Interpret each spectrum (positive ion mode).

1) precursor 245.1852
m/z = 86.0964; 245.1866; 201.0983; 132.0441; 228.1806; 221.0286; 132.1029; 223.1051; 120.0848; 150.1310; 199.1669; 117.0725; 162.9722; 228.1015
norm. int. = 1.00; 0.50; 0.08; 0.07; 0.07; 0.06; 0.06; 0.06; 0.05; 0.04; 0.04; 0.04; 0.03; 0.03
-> C12H25N2O3+; most likely C12H24N2O3 as [M+H]+. No structure assigned. Likely class: Carboxylic acids and derivatives. RT 2.4 min.
Annotated peaks: m/z 86.0964 C5H12N+; m/z 245.1866 precursor
Candidates for C12H24N2O3 [M+H]+, with the chance of each: 0.34 Leucylleucine, CC(C)CC(N)C(=O)NC(CC(C)C)C(=O)O; 0.09 H-Leu-Ile-OH, CCC(C)C(NC(=O)C(N)CC(C)C)C(=O)O; 0.05 2-(2-aminohexanoylamino)-4-methylpentanoic acid, CCCCC(N)C(=O)NC(CC(C)C)C(=O)O; 0.03 H-Ile-Leu-OH, CCC(C)C(N)C(=O)NC(CC(C)C)C(=O)O; 0.49 something else

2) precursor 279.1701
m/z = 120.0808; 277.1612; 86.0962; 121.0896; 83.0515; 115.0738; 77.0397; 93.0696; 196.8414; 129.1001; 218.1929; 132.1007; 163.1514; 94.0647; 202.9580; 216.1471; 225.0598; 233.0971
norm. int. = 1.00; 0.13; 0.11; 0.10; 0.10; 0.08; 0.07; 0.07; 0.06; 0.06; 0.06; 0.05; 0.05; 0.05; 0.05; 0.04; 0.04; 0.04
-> C15H23N2O3+; most likely C15H22N2O3 as [M+H]+. No structure assigned. RT 2.6 min.
Annotated peaks: m/z 86.0962 C5H12N+; m/z 93.0696 C7H9+; m/z 94.0647 C6H8N+; m/z 120.0808 C8H10N+; m/z 132.1007 C6H14NO2+

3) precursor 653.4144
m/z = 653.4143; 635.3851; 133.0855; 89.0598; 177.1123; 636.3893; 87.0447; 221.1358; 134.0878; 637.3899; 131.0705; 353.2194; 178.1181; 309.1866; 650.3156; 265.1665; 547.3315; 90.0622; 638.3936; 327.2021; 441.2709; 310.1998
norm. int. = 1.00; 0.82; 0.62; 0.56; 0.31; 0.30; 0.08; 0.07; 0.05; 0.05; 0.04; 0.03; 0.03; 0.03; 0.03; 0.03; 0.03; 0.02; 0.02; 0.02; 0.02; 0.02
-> The ion is best explained as C33H62N2NaO7S+. RT 3.0 min.
Annotated peaks: m/z 87.0447 C4H7O2+; m/z 131.0705 C6H11O3+; m/z 653.4143 precursor

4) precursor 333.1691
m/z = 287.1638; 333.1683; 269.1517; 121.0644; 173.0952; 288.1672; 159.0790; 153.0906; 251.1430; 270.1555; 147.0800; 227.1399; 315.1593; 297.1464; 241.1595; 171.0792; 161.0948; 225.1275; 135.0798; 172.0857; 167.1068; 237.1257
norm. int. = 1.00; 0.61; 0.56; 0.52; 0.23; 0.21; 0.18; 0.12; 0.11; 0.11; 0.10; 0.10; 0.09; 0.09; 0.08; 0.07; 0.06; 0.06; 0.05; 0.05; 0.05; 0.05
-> The ion is C19H25O5+. RT 3.6 min.
Annotated peaks: m/z 121.0644 C8H9O+; m/z 135.0798 C9H11O+; m/z 147.0800 C10H11O+; m/z 153.0906 C9H13O2+; m/z 161.0948 C11H13O+; m/z 167.1068 C10H15O2+; m/z 171.0792 C12H11O+; m/z 173.0952 C12H13O+; m/z 225.1275 C16H17O+; m/z 237.1257 C17H17O+ (C2H8O4 lost); m/z 241.1595 C17H21O+ (C2H4O4 lost); m/z 251.1430 C18H19O+ (CH6O4 lost); m/z 269.1517 C18H21O2+ (CH2O2 + H2O lost); m/z 287.1638 C18H23O3+ (CH2O2 lost); m/z 297.1464 C19H21O3+ (2 H2O lost); m/z 315.1593 C19H23O4+ (H2O lost); m/z 333.1683 precursor

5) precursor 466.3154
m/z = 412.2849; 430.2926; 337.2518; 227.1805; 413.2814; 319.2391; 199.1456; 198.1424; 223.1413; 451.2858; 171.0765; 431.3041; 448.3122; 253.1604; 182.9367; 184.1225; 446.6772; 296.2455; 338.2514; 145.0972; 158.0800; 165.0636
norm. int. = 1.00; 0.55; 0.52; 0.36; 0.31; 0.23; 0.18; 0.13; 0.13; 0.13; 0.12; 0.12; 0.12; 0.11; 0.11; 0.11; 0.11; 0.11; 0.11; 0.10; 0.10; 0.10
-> The ion is C26H44NO6+. Likely class: Steroids and steroid derivatives. RT 4.2 min.
Annotated peaks: m/z 158.0800 C7H12NO3+; m/z 337.2518 C24H33O+; m/z 338.2514 C16H36NO6+; m/z 412.2849 C26H38NO3+ (3 H2O lost); m/z 430.2926 C26H40NO4+ (2 H2O lost); m/z 431.3041 C26H41NO4+•

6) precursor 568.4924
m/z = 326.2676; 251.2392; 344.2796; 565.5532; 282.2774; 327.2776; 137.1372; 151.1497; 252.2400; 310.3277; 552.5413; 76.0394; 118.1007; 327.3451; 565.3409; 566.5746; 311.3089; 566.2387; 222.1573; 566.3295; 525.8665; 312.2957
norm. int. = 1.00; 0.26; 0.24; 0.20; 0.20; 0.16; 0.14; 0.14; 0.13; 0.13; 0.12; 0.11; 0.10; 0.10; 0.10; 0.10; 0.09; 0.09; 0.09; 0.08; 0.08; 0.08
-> The ion is C34H66NO5+. RT 9.7 min.
Annotated peaks: m/z 76.0394 C2H6NO2+; m/z 282.2774 C18H36NO+; m/z 326.2676 C19H36NO3+; m/z 344.2796 C19H38NO4+
Candidates for C34H65NO5 [M+H]+, with the chance of each: 0.18 CC(C)CCCCCCCCCCCC(=O)OC(CCCCCCCCCCCC(C)C)CC(=O)NCC(=O)O; 0.04 CCCCCCCCCCCCCCC(CC(=O)NCC(=O)O)OC(=O)CCCCCCCCCCCC(C)C; 0.78 something else

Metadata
Sample origin: Homo sapiens
Mass spectrometer: maXis
Study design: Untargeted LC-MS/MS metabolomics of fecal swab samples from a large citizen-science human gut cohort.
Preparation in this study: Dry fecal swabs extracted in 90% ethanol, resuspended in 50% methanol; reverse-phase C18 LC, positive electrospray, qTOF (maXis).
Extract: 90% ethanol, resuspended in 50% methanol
Material: feces
Clinical group: unhealthy (not otherwise specified)
Study: AmericanGut3K dataset
